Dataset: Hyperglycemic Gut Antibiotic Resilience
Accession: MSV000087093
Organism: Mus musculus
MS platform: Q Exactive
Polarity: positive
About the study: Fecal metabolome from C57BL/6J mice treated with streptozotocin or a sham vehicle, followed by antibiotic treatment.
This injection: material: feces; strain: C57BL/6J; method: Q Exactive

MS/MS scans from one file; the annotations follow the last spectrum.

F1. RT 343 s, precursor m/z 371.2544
55.0537 11 C4H7+
67.0534 10 C5H7+
69.0691 10 C5H9+
79.0530 16
81.0687 23
83.0480 7
91.0529 12
93.0686 19
95.0842 19
105.0683 21
107.0840 21
109.0999 12
119.0840 16
121.0996 11
123.0789 7 C6H12NaO+
131.0838 10
133.0997 13
143.0836 11
145.0993 17
147.1150 10
157.0993 17
159.1149 17
171.1141 16
173.1307 7
183.1143 8
185.1297 8
197.1305 14
199.1456 14
211.1451 11
213.1614 12
227.1402 8 C14H20NaO+
243.1345 7 C14H20NaO2+
325.2491 12 C21H34NaO+ (CH2O2 lost)
335.2346 15
353.2428 82 C22H34NaO2+ (H2O lost)
371.2531 100 precursor
F2. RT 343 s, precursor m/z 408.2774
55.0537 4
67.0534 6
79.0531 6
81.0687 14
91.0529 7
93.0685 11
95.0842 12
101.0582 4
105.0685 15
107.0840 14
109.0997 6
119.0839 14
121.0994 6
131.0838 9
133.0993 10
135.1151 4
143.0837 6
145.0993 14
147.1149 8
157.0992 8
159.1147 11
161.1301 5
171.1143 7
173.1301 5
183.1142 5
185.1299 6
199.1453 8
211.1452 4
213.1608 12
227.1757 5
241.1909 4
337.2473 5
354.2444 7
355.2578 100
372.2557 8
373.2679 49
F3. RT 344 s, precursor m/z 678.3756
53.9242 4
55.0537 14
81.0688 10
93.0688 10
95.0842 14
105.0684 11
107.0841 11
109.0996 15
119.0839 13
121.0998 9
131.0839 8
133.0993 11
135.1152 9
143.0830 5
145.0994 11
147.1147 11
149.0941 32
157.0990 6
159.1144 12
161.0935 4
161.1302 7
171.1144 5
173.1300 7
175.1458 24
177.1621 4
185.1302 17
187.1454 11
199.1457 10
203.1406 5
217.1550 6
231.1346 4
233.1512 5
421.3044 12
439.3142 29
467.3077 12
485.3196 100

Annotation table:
F1 (371.2544): Level 4: C22H36NaO3+.
F2 (408.2774): No confident match or formula.
F3 (678.3756): Not annotated.
